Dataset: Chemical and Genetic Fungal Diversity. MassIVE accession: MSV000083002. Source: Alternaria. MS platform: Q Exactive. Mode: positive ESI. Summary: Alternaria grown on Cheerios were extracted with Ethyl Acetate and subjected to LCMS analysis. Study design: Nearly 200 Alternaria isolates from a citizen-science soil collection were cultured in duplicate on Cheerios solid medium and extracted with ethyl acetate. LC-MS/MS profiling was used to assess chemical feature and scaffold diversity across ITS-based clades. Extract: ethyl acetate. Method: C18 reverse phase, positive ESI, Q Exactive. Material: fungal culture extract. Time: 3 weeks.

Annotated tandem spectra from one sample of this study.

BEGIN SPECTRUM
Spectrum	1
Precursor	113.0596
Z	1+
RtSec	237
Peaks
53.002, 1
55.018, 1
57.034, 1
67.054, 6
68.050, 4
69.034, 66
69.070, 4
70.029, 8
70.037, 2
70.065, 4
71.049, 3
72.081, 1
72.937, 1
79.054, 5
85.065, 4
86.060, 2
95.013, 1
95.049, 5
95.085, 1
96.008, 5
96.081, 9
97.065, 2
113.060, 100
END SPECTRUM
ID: Ion formula C6H9O2+; adduct and structure open.
Chance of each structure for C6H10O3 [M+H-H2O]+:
  (Hydroxyethyl)methacrylate, C=C(C)C(=O)OCCO 39%
  none of these 61%

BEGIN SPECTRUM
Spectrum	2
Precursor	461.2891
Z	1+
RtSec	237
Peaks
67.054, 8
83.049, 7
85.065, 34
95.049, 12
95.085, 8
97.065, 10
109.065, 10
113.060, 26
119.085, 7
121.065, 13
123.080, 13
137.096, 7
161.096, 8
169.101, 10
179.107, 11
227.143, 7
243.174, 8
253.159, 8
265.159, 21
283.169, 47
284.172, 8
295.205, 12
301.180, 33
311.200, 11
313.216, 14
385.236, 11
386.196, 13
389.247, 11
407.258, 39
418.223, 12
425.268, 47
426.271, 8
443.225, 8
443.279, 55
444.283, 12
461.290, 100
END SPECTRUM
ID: Ion formula C27H41O6+; adduct and structure open.

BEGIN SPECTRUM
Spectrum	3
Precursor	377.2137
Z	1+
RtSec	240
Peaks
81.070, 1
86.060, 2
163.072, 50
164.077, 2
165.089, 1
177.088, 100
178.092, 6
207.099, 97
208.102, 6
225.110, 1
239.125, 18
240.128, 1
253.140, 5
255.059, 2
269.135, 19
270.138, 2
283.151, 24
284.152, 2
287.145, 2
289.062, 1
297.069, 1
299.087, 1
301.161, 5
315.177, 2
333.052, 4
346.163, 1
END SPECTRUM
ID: C14H28N6O6, [M+H]+, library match (level 2). SMILES COCN(CO)c1nc(N(COC)COC)nc(N(COC)COC)n1

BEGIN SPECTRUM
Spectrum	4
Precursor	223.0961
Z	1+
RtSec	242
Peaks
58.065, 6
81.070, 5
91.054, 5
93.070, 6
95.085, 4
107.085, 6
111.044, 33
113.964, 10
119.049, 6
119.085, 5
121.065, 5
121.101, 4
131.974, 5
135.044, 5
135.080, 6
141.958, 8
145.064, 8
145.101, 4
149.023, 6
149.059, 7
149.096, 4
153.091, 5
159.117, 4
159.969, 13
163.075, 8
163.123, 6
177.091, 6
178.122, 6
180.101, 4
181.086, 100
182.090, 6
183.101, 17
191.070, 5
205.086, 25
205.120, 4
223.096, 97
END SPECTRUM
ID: C12H15O4+; most likely C12H14O4 as [M+H]+. No structure assigned.

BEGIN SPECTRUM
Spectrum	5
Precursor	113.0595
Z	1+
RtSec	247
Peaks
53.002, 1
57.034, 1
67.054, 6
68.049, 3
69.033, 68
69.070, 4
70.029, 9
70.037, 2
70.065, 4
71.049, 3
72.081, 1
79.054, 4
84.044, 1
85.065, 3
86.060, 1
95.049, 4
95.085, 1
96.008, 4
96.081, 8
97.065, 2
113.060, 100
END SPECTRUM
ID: Ion formula C6H9O2+; adduct and structure open.
Chance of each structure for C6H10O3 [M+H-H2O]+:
  (Hydroxyethyl)methacrylate, C=C(C)C(=O)OCCO 39%
  none of these 61%

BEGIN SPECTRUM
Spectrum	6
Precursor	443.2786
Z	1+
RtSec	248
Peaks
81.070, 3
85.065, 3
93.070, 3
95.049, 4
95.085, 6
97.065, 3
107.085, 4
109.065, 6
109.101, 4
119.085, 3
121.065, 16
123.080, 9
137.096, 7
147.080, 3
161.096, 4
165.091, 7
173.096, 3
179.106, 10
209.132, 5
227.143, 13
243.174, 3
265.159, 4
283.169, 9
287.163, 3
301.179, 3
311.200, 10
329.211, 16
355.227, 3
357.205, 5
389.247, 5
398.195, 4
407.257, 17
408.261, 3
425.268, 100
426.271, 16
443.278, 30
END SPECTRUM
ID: Ion formula C27H39O5+; adduct and structure open.

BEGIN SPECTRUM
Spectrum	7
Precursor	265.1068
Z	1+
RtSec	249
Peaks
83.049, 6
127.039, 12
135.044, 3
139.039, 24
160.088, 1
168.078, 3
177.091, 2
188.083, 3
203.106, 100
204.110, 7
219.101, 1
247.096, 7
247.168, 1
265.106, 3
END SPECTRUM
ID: C14H17O5+; most likely C14H16O5 as [M+H]+. No structure assigned.
Chance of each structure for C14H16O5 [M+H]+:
  Infectopyrone, COc1cc(C(C)=CC(C)=CC(=O)O)oc(=O)c1C 24%
  COc1cc(C(C)C2OC(=O)C=C2C)oc(=O)c1C 9%
  none of these 67%

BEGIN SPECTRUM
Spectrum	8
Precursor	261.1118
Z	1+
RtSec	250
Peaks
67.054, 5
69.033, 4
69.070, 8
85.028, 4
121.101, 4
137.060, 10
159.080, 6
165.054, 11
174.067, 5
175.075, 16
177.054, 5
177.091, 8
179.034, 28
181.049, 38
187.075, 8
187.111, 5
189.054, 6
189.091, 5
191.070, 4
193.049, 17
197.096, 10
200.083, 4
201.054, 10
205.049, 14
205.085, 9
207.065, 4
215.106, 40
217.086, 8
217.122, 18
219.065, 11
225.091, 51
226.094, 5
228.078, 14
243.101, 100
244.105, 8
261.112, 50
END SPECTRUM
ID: Ion formula C15H17O4+; adduct and structure open.

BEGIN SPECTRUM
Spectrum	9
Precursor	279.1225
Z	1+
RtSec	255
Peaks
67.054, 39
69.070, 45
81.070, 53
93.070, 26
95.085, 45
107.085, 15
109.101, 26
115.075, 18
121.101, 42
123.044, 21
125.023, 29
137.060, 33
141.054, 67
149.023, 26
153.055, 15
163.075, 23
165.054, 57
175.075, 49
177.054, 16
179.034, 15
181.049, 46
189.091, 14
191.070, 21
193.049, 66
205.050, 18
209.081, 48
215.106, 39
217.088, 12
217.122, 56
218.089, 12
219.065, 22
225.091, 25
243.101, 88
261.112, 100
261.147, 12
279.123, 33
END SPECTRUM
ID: Ion formula C15H19O5+; adduct and structure open.

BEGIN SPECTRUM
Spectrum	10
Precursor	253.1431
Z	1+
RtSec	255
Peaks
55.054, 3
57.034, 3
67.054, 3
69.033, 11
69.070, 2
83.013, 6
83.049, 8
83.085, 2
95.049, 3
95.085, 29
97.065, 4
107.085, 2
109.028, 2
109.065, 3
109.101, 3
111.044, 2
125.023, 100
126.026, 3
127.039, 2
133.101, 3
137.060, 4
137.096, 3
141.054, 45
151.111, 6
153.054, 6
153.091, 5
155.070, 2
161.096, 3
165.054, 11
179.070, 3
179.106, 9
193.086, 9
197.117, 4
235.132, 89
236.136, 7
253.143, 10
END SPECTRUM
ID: Ion formula C14H21O4+; adduct and structure open.

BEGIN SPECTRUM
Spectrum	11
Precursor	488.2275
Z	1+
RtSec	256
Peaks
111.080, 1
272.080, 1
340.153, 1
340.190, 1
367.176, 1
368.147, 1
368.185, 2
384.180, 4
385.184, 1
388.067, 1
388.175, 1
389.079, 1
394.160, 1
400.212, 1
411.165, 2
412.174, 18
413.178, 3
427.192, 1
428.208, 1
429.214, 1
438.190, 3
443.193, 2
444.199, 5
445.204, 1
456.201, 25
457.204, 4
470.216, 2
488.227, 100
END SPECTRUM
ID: Tentative composition C26H34NO8+.

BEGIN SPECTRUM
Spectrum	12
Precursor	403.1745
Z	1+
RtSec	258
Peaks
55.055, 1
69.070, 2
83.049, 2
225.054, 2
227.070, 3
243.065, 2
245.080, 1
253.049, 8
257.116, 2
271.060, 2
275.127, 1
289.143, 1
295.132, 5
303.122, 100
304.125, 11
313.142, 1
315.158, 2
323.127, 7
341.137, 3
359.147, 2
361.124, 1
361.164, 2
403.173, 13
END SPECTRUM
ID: C22H27O7+; most likely C22H26O7 as [M+H]+. No structure assigned.
